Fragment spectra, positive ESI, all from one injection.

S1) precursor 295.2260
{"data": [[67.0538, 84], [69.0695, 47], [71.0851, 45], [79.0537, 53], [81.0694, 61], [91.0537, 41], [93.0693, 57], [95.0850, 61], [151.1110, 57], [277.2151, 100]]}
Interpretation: Composition C18H31O3+; not identified further. (p = 1.00). Eluted at 133 s. CE 35.
Peak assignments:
- m/z 67.0538 C5H7+
- m/z 69.0695 C5H9+
- m/z 71.0851 C5H11+
- m/z 79.0537 C6H7+
- m/z 81.0694 C6H9+
- m/z 91.0537 C7H7+
- m/z 93.0693 C7H9+
- m/z 95.0850 C7H11+
- m/z 151.1110 C10H15O+
- m/z 277.2151 C18H29O2+ loss of H2O

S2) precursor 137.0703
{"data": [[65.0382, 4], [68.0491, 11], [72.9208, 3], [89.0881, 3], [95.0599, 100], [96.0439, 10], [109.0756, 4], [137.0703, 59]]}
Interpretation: Composition C7H9N2O+; not identified further. (p = 1.00). Eluted at 152 s. CE 35.
Peak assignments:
- m/z 68.0491 C4H6N+ loss of C3H3NO
- m/z 95.0599 C5H7N2+ loss of C2H2O
- m/z 96.0439 C5H6NO+ loss of C2H3N
- m/z 137.0703 C7H9N2O+ precursor

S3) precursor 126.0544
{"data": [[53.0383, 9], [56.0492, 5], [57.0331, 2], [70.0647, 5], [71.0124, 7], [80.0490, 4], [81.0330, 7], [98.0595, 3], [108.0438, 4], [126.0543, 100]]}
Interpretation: Composition C6H8NO2+; not identified further. (p = 1.00). Eluted at 136 s. CE 35.
Peak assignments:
- m/z 53.0383 C4H5+ loss of C2H3NO2
- m/z 56.0492 C3H6N+ loss of C3H2O2
- m/z 57.0331 C3H5O+ loss of C3H3NO
- m/z 70.0647 C4H8N+ loss of C2O2
- m/z 71.0124 C3H3O2+ loss of C3H5N
- m/z 80.0490 C5H6N+ loss of CH2O2
- m/z 81.0330 C5H5O+ loss of CH3NO
- m/z 98.0595 C5H8NO+ loss of CO
- m/z 108.0438 C6H6NO+ loss of H2O
- m/z 126.0543 C6H8NO2+ precursor

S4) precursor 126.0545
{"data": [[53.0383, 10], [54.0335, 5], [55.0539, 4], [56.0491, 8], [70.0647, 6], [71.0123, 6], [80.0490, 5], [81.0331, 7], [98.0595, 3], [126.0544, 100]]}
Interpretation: Composition C6H8NO2+; not identified further. (p = 1.00). Eluted at 156 s. CE 35.
Peak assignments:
- m/z 53.0383 C4H5+ loss of C2H3NO2
- m/z 54.0335 C3H4N+ loss of C3H4O2
- m/z 55.0539 C4H7+ loss of C2HNO2
- m/z 56.0491 C3H6N+ loss of C3H2O2
- m/z 70.0647 C4H8N+ loss of C2O2
- m/z 71.0123 C3H3O2+ loss of C3H5N
- m/z 80.0490 C5H6N+ loss of CH2O2
- m/z 81.0331 C5H5O+ loss of CH3NO
- m/z 98.0595 C5H8NO+ loss of CO
- m/z 126.0544 C6H8NO2+ precursor

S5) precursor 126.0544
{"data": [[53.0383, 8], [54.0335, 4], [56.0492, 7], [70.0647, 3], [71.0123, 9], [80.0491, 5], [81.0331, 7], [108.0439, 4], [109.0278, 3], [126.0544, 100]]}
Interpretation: Ion C6H8NO2+, likely [M+H]+ of C6H7NO2; structure open. (p = 0.99). Eluted at 149 s. CE 35.
Candidates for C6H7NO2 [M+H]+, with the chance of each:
- 2-methyl-4H-1,4-oxazepin-5-one, CC1=CNC(=O)C=CO1, p=0.06
- Cc1occc(=O)c1N (in silico), p=0.04
- Cc1c(N)occc1=O (in silico), p=0.03
- none of these, p=0.87
Peak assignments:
- m/z 53.0383 C4H5+ loss of C2H3NO2
- m/z 54.0335 C3H4N+ loss of C3H4O2
- m/z 56.0492 C3H6N+ loss of C3H2O2
- m/z 70.0647 C4H8N+ loss of C2O2
- m/z 71.0123 C3H3O2+ loss of C3H5N
- m/z 80.0491 C5H6N+ loss of CH2O2
- m/z 81.0331 C5H5O+ loss of CH3NO
- m/z 108.0439 C6H6NO+ loss of H2O
- m/z 109.0278 C6H5O2+ loss of NH3
- m/z 126.0544 C6H8NO2+ precursor

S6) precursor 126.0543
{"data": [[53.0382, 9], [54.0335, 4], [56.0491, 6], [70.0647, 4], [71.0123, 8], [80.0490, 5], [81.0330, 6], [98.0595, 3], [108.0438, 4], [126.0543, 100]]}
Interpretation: Composition C6H8NO2+; not identified further. (p = 1.00). Eluted at 131 s. CE 35.
Peak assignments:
- m/z 53.0382 C4H5+ loss of C2H3NO2
- m/z 54.0335 C3H4N+ loss of C3H4O2
- m/z 56.0491 C3H6N+ loss of C3H2O2
- m/z 70.0647 C4H8N+ loss of C2O2
- m/z 71.0123 C3H3O2+ loss of C3H5N
- m/z 80.0490 C5H6N+ loss of CH2O2
- m/z 81.0330 C5H5O+ loss of CH3NO
- m/z 98.0595 C5H8NO+ loss of CO
- m/z 108.0438 C6H6NO+ loss of H2O
- m/z 126.0543 C6H8NO2+ precursor

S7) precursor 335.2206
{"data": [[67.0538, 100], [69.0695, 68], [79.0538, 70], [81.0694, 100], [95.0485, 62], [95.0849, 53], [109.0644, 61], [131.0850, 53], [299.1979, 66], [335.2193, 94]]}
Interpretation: Composition C20H31O4+; not identified further. (p = 1.00). Eluted at 135 s. CE 35.
Peak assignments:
- m/z 67.0538 C5H7+
- m/z 69.0695 C5H9+
- m/z 79.0538 C6H7+
- m/z 81.0694 C6H9+
- m/z 95.0485 C6H7O+
- m/z 95.0849 C7H11+
- m/z 109.0644 C7H9O+
- m/z 131.0850 C10H11+
- m/z 299.1979 C20H27O2+ loss of 2 H2O
- m/z 335.2193 C20H31O4+ precursor

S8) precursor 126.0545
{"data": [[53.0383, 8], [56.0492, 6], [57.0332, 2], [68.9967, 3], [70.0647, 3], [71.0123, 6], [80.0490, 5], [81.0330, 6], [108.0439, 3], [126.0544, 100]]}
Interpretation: Ion C6H8NO2+, likely [M+H]+ of C6H7NO2; structure open. (p = 0.99). Eluted at 123 s. CE 35.
Candidates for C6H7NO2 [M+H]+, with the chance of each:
- 2-methyl-4H-1,4-oxazepin-5-one, CC1=CNC(=O)C=CO1, p=0.06
- Cc1occc(=O)c1N (in silico), p=0.04
- Cc1c(N)occc1=O (in silico), p=0.03
- none of these, p=0.87
Peak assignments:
- m/z 53.0383 C4H5+ loss of C2H3NO2
- m/z 56.0492 C3H6N+ loss of C3H2O2
- m/z 57.0332 C3H5O+ loss of C3H3NO
- m/z 68.9967 C3HO2+ loss of C3H7N
- m/z 70.0647 C4H8N+ loss of C2O2
- m/z 71.0123 C3H3O2+ loss of C3H5N
- m/z 80.0490 C5H6N+ loss of CH2O2
- m/z 81.0330 C5H5O+ loss of CH3NO
- m/z 108.0439 C6H6NO+ loss of H2O
- m/z 126.0544 C6H8NO2+ precursor

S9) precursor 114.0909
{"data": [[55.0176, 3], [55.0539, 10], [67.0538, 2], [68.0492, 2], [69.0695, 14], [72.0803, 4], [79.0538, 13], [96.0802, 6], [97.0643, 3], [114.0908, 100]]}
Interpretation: Composition C6H12NO+; not identified further. (p = 1.00). Eluted at 143 s. CE 35.
Peak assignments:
- m/z 55.0176 C3H3O+ loss of C3H9N
- m/z 55.0539 C4H7+ loss of C2H5NO
- m/z 67.0538 C5H7+ loss of CH5NO
- m/z 68.0492 C4H6N+ loss of C2H6O
- m/z 69.0695 C5H9+ loss of CH3NO
- m/z 72.0803 C4H10N+ loss of C2H2O
- m/z 79.0538 C6H7+ loss of H2O + NH3
- m/z 96.0802 C6H10N+ loss of H2O
- m/z 97.0643 C6H9O+ loss of NH3
- m/z 114.0908 C6H12NO+ precursor

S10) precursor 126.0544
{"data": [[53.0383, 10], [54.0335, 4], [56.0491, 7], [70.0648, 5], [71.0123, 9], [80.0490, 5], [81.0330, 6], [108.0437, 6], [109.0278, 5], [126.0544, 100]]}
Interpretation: Composition C6H8NO2+; not identified further. (p = 1.00). Eluted at 139 s. CE 35.
Peak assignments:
- m/z 53.0383 C4H5+ loss of C2H3NO2
- m/z 54.0335 C3H4N+ loss of C3H4O2
- m/z 56.0491 C3H6N+ loss of C3H2O2
- m/z 70.0648 C4H8N+ loss of C2O2
- m/z 71.0123 C3H3O2+ loss of C3H5N
- m/z 80.0490 C5H6N+ loss of CH2O2
- m/z 81.0330 C5H5O+ loss of CH3NO
- m/z 108.0437 C6H6NO+ loss of H2O
- m/z 109.0278 C6H5O2+ loss of NH3
- m/z 126.0544 C6H8NO2+ precursor

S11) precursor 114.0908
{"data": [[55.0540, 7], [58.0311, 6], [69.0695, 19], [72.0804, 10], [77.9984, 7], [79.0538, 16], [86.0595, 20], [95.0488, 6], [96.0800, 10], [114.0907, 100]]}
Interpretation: Composition C6H12NO+; not identified further. (p = 1.00). Eluted at 154 s. CE 35.
Peak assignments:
- m/z 55.0540 C4H7+ loss of C2H5NO
- m/z 69.0695 C5H9+ loss of CH3NO
- m/z 72.0804 C4H10N+ loss of C2H2O
- m/z 79.0538 C6H7+ loss of H2O + NH3
- m/z 86.0595 C4H8NO+ loss of C2H4
- m/z 96.0800 C6H10N+ loss of H2O
- m/z 114.0907 C6H12NO+ precursor

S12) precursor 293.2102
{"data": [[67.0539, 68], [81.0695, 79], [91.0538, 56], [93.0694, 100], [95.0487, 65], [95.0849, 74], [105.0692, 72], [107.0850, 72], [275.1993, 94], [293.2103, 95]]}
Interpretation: Composition C18H29O3+; not identified further. (p = 1.00). Eluted at 118 s. CE 35.
Peak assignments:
- m/z 67.0539 C5H7+
- m/z 81.0695 C6H9+
- m/z 91.0538 C7H7+
- m/z 93.0694 C7H9+
- m/z 95.0487 C6H7O+
- m/z 95.0849 C7H11+
- m/z 105.0692 C8H9+
- m/z 107.0850 C8H11+
- m/z 275.1993 C18H27O2+ loss of H2O
- m/z 293.2103 C18H29O3+ precursor

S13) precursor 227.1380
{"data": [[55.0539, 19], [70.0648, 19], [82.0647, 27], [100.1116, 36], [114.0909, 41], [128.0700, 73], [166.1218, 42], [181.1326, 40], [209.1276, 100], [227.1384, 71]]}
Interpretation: Ion C11H19N2O3+, likely [M+H]+ of C11H18N2O3; structure open. (p = 0.84). Eluted at 141 s. CE 35.
Peak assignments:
- m/z 55.0539 C4H7+
- m/z 70.0648 C4H8N+
- m/z 82.0647 C5H8N+
- m/z 100.1116 C6H14N+
- m/z 114.0909 C6H12NO+
- m/z 128.0700 C6H10NO2+ loss of C5H9NO
- m/z 166.1218 C10H16NO+ loss of CH3NO2
- m/z 181.1326 C10H17N2O+ loss of CH2O2
- m/z 209.1276 C11H17N2O2+ loss of H2O
- m/z 227.1384 C11H19N2O3+ precursor

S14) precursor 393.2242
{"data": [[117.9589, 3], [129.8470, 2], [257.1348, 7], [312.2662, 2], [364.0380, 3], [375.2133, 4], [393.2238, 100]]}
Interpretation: Unknown. Eluted at 136 s. CE 35.

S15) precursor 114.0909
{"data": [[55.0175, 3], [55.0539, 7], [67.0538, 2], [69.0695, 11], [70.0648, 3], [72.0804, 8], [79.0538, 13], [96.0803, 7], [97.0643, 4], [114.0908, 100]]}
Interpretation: Composition C6H12NO+; not identified further. (p = 1.00). Eluted at 137 s. CE 35.
Peak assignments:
- m/z 55.0175 C3H3O+ loss of C3H9N
- m/z 55.0539 C4H7+ loss of C2H5NO
- m/z 67.0538 C5H7+ loss of CH5NO
- m/z 69.0695 C5H9+ loss of CH3NO
- m/z 70.0648 C4H8N+ loss of C2H4O
- m/z 72.0804 C4H10N+ loss of C2H2O
- m/z 79.0538 C6H7+ loss of H2O + NH3
- m/z 96.0803 C6H10N+ loss of H2O
- m/z 97.0643 C6H9O+ loss of NH3
- m/z 114.0908 C6H12NO+ precursor

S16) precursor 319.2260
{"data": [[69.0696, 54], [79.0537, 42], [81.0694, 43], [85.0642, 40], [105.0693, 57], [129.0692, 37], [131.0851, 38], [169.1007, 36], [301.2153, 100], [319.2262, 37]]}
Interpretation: Composition C20H31O3+; not identified further. Likely class: Fatty Acyls. (p = 1.00). Eluted at 126 s. CE 35.
Peak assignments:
- m/z 69.0696 C5H9+
- m/z 79.0537 C6H7+
- m/z 81.0694 C6H9+
- m/z 85.0642 C5H9O+
- m/z 105.0693 C8H9+
- m/z 129.0692 C10H9+
- m/z 131.0851 C10H11+
- m/z 169.1007 C13H13+
- m/z 301.2153 C20H29O2+ loss of H2O
- m/z 319.2262 C20H31O3+ precursor

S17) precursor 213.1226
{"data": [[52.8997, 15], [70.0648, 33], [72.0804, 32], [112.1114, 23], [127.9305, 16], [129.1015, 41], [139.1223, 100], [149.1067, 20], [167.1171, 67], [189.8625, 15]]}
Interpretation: Composition C10H17N2O3+; not identified further. Likely class: Carboxylic acids and derivatives. (p = 1.00). Eluted at 144 s. CE 35.
Peak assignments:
- m/z 70.0648 C4H8N+
- m/z 72.0804 C4H10N+
- m/z 112.1114 C7H14N+
- m/z 129.1015 C6H13N2O+ loss of C4H4O2
- m/z 139.1223 C8H15N2+ loss of C2H2O3
- m/z 149.1067 C9H13N2+ loss of CH2O2 + H2O
- m/z 167.1171 C9H15N2O+ loss of CH2O2

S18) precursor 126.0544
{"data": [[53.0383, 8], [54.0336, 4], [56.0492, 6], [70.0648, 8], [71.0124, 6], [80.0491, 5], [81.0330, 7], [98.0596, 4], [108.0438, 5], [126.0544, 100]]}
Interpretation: Composition C6H8NO2+; not identified further. (p = 1.00). Eluted at 160 s. CE 35.
Peak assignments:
- m/z 53.0383 C4H5+ loss of C2H3NO2
- m/z 54.0336 C3H4N+ loss of C3H4O2
- m/z 56.0492 C3H6N+ loss of C3H2O2
- m/z 70.0648 C4H8N+ loss of C2O2
- m/z 71.0124 C3H3O2+ loss of C3H5N
- m/z 80.0491 C5H6N+ loss of CH2O2
- m/z 81.0330 C5H5O+ loss of CH3NO
- m/z 98.0596 C5H8NO+ loss of CO
- m/z 108.0438 C6H6NO+ loss of H2O
- m/z 126.0544 C6H8NO2+ precursor

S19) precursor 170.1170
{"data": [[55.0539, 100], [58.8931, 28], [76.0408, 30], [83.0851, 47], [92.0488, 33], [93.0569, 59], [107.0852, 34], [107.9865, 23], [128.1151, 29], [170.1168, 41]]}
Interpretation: Composition C9H16NO2+; not identified further. (p = 0.94). Eluted at 147 s. CE 35.
Peak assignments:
- m/z 55.0539 C4H7+
- m/z 83.0851 C6H11+ loss of C3H5NO2
- m/z 92.0488 C6H6N+ loss of C3H10O2
- m/z 93.0569 C6H7N+•
- m/z 107.0852 C8H11+ loss of CH5NO2
- m/z 170.1168 C9H16NO2+ precursor

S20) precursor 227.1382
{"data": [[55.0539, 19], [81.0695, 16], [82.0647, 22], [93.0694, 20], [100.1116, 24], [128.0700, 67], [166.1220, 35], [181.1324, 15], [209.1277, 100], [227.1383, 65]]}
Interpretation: Ion C11H19N2O3+, likely [M+H]+ of C11H18N2O3; structure open. (p = 0.85). Eluted at 144 s. CE 35.
Peak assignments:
- m/z 55.0539 C4H7+
- m/z 81.0695 C6H9+
- m/z 82.0647 C5H8N+
- m/z 93.0694 C7H9+
- m/z 100.1116 C6H14N+
- m/z 128.0700 C6H10NO2+ loss of C5H9NO
- m/z 166.1220 C10H16NO+ loss of CH3NO2
- m/z 181.1324 C10H17N2O+ loss of CH2O2
- m/z 209.1277 C11H17N2O2+ loss of H2O
- m/z 227.1383 C11H19N2O3+ precursor

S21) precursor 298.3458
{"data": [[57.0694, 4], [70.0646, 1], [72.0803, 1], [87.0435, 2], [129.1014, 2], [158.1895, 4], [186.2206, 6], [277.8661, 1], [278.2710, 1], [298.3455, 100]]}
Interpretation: Composition C20H44N+; not identified further. Likely class: Organonitrogen compounds. (p = 1.00). Eluted at 132 s. CE 35.
Peak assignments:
- m/z 57.0694 C4H9+
- m/z 72.0803 C4H10N+
- m/z 158.1895 C10H24N+
- m/z 186.2206 C12H28N+
- m/z 298.3455 C20H44N+ precursor

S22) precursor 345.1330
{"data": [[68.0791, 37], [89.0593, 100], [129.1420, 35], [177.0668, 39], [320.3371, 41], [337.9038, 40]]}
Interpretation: Unassigned. Eluted at 148 s. CE 35.

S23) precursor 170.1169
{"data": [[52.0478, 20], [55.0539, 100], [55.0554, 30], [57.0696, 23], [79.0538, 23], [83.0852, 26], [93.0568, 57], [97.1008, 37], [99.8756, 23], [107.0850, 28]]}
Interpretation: Composition C9H16NO2+; not identified further. (p = 1.00). Eluted at 154 s. CE 35.
Peak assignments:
- m/z 55.0539 C4H7+
- m/z 57.0696 C4H9+
- m/z 79.0538 C6H7+ loss of C3H9NO2
- m/z 83.0852 C6H11+ loss of C3H5NO2
- m/z 93.0568 C6H7N+•
- m/z 97.1008 C7H13+ loss of C2H3NO2
- m/z 107.0850 C8H11+ loss of CH5NO2

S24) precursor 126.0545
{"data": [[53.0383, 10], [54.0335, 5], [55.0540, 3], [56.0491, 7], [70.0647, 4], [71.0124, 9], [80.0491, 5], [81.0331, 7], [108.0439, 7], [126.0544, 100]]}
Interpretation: Ion C6H8NO2+, likely [M+H]+ of C6H7NO2; structure open. (p = 0.99). Eluted at 146 s. CE 35.
Candidates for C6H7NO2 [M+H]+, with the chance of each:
- 2-methyl-4H-1,4-oxazepin-5-one, CC1=CNC(=O)C=CO1, p=0.06
- Cc1occc(=O)c1N (in silico), p=0.04
- Cc1c(N)occc1=O (in silico), p=0.03
- none of these, p=0.87
Peak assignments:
- m/z 53.0383 C4H5+ loss of C2H3NO2
- m/z 54.0335 C3H4N+ loss of C3H4O2
- m/z 55.0540 C4H7+ loss of C2HNO2
- m/z 56.0491 C3H6N+ loss of C3H2O2
- m/z 70.0647 C4H8N+ loss of C2O2
- m/z 71.0124 C3H3O2+ loss of C3H5N
- m/z 80.0491 C5H6N+ loss of CH2O2
- m/z 81.0331 C5H5O+ loss of CH3NO
- m/z 108.0439 C6H6NO+ loss of H2O
- m/z 126.0544 C6H8NO2+ precursor

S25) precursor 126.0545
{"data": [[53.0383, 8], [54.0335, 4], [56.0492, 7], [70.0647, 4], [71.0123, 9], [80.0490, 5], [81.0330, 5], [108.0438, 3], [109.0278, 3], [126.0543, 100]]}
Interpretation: Composition C6H8NO2+; not identified further. (p = 1.00). Eluted at 152 s. CE 35.
Peak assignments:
- m/z 53.0383 C4H5+ loss of C2H3NO2
- m/z 54.0335 C3H4N+ loss of C3H4O2
- m/z 56.0492 C3H6N+ loss of C3H2O2
- m/z 70.0647 C4H8N+ loss of C2O2
- m/z 71.0123 C3H3O2+ loss of C3H5N
- m/z 80.0490 C5H6N+ loss of CH2O2
- m/z 81.0330 C5H5O+ loss of CH3NO
- m/z 108.0438 C6H6NO+ loss of H2O
- m/z 109.0278 C6H5O2+ loss of NH3
- m/z 126.0543 C6H8NO2+ precursor

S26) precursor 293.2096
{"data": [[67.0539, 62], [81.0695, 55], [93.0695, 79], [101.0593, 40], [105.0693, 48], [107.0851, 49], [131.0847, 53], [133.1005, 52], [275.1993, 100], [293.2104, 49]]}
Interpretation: Composition C18H29O3+; not identified further. (p = 0.99). Eluted at 131 s. CE 35.
Peak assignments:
- m/z 67.0539 C5H7+
- m/z 81.0695 C6H9+
- m/z 93.0695 C7H9+
- m/z 101.0593 C5H9O2+
- m/z 105.0693 C8H9+
- m/z 107.0851 C8H11+
- m/z 131.0847 C10H11+
- m/z 133.1005 C10H13+
- m/z 275.1993 C18H27O2+ loss of H2O
- m/z 293.2104 C18H29O3+ precursor

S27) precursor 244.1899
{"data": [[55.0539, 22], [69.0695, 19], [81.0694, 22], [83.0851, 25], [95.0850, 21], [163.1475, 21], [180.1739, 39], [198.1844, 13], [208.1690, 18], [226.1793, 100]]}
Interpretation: Ion C13H26NO3+, likely [M+H]+ of C13H25NO3; structure open. Likely class: Fatty Acyls. (p = 0.97). Eluted at 120 s. CE 35.
Candidates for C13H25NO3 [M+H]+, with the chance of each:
- 13-amino-13-oxotridecanoic acid, NC(=O)CCCCCCCCCCCC(=O)O (in silico), p=0.21
- none of these, p=0.79
Peak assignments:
- m/z 55.0539 C4H7+
- m/z 69.0695 C5H9+
- m/z 81.0694 C6H9+
- m/z 83.0851 C6H11+
- m/z 95.0850 C7H11+
- m/z 163.1475 C12H19+ loss of CH7NO3
- m/z 180.1739 C12H22N+ loss of CH2O2 + H2O
- m/z 198.1844 C12H24NO+ loss of CH2O2
- m/z 208.1690 C13H22NO+ loss of 2 H2O
- m/z 226.1793 C13H24NO2+ loss of H2O

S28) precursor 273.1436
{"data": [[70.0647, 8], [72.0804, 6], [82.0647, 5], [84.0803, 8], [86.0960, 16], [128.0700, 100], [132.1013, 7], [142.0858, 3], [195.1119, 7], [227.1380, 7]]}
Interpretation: Ion C12H21N2O5+, likely [M+H]+ of C12H20N2O5; structure open. Likely class: Carboxylic acids and derivatives. (p = 0.97). Eluted at 147 s. CE 35.
Candidates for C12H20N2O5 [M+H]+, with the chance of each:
- COC(=O)N1CCCC1C(=O)NC(C(=O)O)C(C)C (in silico), p=0.22
- none of these, p=0.78
Peak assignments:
- m/z 70.0647 C4H8N+
- m/z 72.0804 C4H10N+
- m/z 82.0647 C5H8N+
- m/z 84.0803 C5H10N+
- m/z 86.0960 C5H12N+
- m/z 128.0700 C6H10NO2+
- m/z 132.1013 C6H14NO2+
- m/z 195.1119 C10H15N2O2+ loss of C2H6O3
- m/z 227.1380 C11H19N2O3+ loss of CH2O2

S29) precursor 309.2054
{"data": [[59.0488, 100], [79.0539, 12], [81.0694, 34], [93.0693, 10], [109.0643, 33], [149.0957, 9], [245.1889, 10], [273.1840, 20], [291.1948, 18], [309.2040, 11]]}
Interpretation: Composition C18H29O4+; not identified further. (p = 1.00). Eluted at 119 s. CE 35.
Peak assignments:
- m/z 59.0488 C3H7O+
- m/z 79.0539 C6H7+
- m/z 81.0694 C6H9+
- m/z 93.0693 C7H9+
- m/z 109.0643 C7H9O+
- m/z 149.0957 C10H13O+
- m/z 245.1889 C17H25O+ loss of CH2O2 + H2O
- m/z 273.1840 C18H25O2+ loss of 2 H2O
- m/z 291.1948 C18H27O3+ loss of H2O
- m/z 309.2040 C18H29O4+ precursor

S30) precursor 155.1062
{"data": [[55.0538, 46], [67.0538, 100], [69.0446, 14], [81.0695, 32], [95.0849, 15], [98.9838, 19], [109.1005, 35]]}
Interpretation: Composition C9H15O2+; not identified further. (p = 1.00). Eluted at 129 s. CE 35.
Peak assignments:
- m/z 55.0538 C4H7+
- m/z 67.0538 C5H7+ loss of C4H8O2
- m/z 81.0695 C6H9+ loss of C3H6O2
- m/z 95.0849 C7H11+ loss of C2H4O2
- m/z 109.1005 C8H13+ loss of CH2O2

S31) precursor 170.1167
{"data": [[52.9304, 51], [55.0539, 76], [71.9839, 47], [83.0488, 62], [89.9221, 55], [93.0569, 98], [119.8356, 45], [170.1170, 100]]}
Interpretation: Ion C9H16NO2+, likely [M+H]+ of C9H15NO2; structure open. (p = 0.90). Eluted at 139 s. CE 35.
Peak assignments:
- m/z 55.0539 C4H7+
- m/z 83.0488 C5H7O+ loss of C4H9NO
- m/z 93.0569 C6H7N+•
- m/z 170.1170 C9H16NO2+ precursor

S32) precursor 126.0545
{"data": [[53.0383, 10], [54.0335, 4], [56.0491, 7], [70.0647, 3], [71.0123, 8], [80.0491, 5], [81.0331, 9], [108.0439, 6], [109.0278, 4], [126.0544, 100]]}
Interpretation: Ion C6H8NO2+, likely [M+H]+ of C6H7NO2; structure open. (p = 0.99). Eluted at 120 s. CE 35.
Candidates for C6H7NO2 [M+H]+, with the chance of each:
- 2-methyl-4H-1,4-oxazepin-5-one, CC1=CNC(=O)C=CO1, p=0.06
- Cc1occc(=O)c1N (in silico), p=0.04
- Cc1c(N)occc1=O (in silico), p=0.03
- none of these, p=0.87
Peak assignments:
- m/z 53.0383 C4H5+ loss of C2H3NO2
- m/z 54.0335 C3H4N+ loss of C3H4O2
- m/z 56.0491 C3H6N+ loss of C3H2O2
- m/z 70.0647 C4H8N+ loss of C2O2
- m/z 71.0123 C3H3O2+ loss of C3H5N
- m/z 80.0491 C5H6N+ loss of CH2O2
- m/z 81.0331 C5H5O+ loss of CH3NO
- m/z 108.0439 C6H6NO+ loss of H2O
- m/z 109.0278 C6H5O2+ loss of NH3
- m/z 126.0544 C6H8NO2+ precursor

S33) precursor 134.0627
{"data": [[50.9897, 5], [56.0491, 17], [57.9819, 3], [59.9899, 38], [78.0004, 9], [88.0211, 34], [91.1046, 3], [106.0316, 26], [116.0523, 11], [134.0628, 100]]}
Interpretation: Ion C5H12NOS+, likely [M+H]+ of C5H11NOS; structure open. (p = 0.98). Eluted at 140 s. CE 35.
Peak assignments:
- m/z 50.9897 H3OS+ loss of C5H9N
- m/z 56.0491 C3H6N+ loss of C2H6OS
- m/z 59.9899 CH2NS+ loss of C4H10O
- m/z 78.0004 CH4NOS+ loss of C4H8
- m/z 88.0211 C3H6NS+ loss of C2H6O
- m/z 106.0316 C3H8NOS+ loss of C2H4
- m/z 116.0523 C5H10NS+ loss of H2O
- m/z 134.0628 C5H12NOS+ precursor

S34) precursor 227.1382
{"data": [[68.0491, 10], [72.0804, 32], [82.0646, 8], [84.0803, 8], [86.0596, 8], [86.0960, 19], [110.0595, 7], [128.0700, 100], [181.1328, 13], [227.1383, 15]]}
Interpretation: Ion C11H19N2O3+, likely [M+H]+ of C11H18N2O3; structure open. (p = 0.86). Eluted at 157 s. CE 35.
Peak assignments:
- m/z 68.0491 C4H6N+
- m/z 72.0804 C4H10N+
- m/z 82.0646 C5H8N+
- m/z 84.0803 C5H10N+
- m/z 86.0596 C4H8NO+
- m/z 86.0960 C5H12N+
- m/z 110.0595 C6H8NO+
- m/z 128.0700 C6H10NO2+ loss of C5H9NO
- m/z 181.1328 C10H17N2O+ loss of CH2O2
- m/z 227.1383 C11H19N2O3+ precursor

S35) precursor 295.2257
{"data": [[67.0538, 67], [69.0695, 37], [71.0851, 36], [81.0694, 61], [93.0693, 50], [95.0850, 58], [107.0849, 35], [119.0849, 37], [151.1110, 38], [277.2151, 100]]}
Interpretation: Composition C18H31O3+; not identified further. (p = 1.00). Eluted at 130 s. CE 35.
Peak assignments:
- m/z 67.0538 C5H7+
- m/z 69.0695 C5H9+
- m/z 71.0851 C5H11+
- m/z 81.0694 C6H9+
- m/z 93.0693 C7H9+
- m/z 95.0850 C7H11+
- m/z 107.0849 C8H11+
- m/z 119.0849 C9H11+
- m/z 151.1110 C10H15O+
- m/z 277.2151 C18H29O2+ loss of H2O

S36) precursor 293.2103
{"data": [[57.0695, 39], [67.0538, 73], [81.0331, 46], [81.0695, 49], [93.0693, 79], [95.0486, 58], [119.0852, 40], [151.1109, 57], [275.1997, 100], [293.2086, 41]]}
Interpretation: Composition C18H29O3+; not identified further. (p = 1.00). Eluted at 123 s. CE 35.
Peak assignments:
- m/z 57.0695 C4H9+
- m/z 67.0538 C5H7+
- m/z 81.0331 C5H5O+
- m/z 81.0695 C6H9+
- m/z 93.0693 C7H9+
- m/z 95.0486 C6H7O+
- m/z 119.0852 C9H11+
- m/z 151.1109 C10H15O+
- m/z 275.1997 C18H27O2+ loss of H2O
- m/z 293.2086 C18H29O3+ precursor

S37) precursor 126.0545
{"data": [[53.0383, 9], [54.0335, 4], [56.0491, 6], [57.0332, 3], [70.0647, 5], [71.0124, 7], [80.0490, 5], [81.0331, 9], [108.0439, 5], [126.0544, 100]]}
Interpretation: Composition C6H8NO2+; not identified further. (p = 1.00). Eluted at 143 s. CE 35.
Peak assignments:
- m/z 53.0383 C4H5+ loss of C2H3NO2
- m/z 54.0335 C3H4N+ loss of C3H4O2
- m/z 56.0491 C3H6N+ loss of C3H2O2
- m/z 57.0332 C3H5O+ loss of C3H3NO
- m/z 70.0647 C4H8N+ loss of C2O2
- m/z 71.0124 C3H3O2+ loss of C3H5N
- m/z 80.0490 C5H6N+ loss of CH2O2
- m/z 81.0331 C5H5O+ loss of CH3NO
- m/z 108.0439 C6H6NO+ loss of H2O
- m/z 126.0544 C6H8NO2+ precursor

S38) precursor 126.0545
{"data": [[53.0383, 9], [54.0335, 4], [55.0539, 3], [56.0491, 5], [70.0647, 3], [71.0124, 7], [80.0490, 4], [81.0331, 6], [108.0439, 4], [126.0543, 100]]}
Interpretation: Ion C6H8NO2+, likely [M+H]+ of C6H7NO2; structure open. (p = 0.99). Eluted at 126 s. CE 35.
Candidates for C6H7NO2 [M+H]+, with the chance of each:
- 2-methyl-4H-1,4-oxazepin-5-one, CC1=CNC(=O)C=CO1, p=0.06
- Cc1occc(=O)c1N (in silico), p=0.04
- Cc1c(N)occc1=O (in silico), p=0.03
- none of these, p=0.87
Peak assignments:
- m/z 53.0383 C4H5+ loss of C2H3NO2
- m/z 54.0335 C3H4N+ loss of C3H4O2
- m/z 55.0539 C4H7+ loss of C2HNO2
- m/z 56.0491 C3H6N+ loss of C3H2O2
- m/z 70.0647 C4H8N+ loss of C2O2
- m/z 71.0124 C3H3O2+ loss of C3H5N
- m/z 80.0490 C5H6N+ loss of CH2O2
- m/z 81.0331 C5H5O+ loss of CH3NO
- m/z 108.0439 C6H6NO+ loss of H2O
- m/z 126.0543 C6H8NO2+ precursor

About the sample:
Sample origin: Homo sapiens
MS platform: Obitrap ID-X Tribrid
Clinical group: deceased body donor
Method: HILIC, positive ESI, metabolomics
Decomposition stage: Fresh
Time: 2-10 days (fresh, pre-placement)
Material: tibial bone
Dataset: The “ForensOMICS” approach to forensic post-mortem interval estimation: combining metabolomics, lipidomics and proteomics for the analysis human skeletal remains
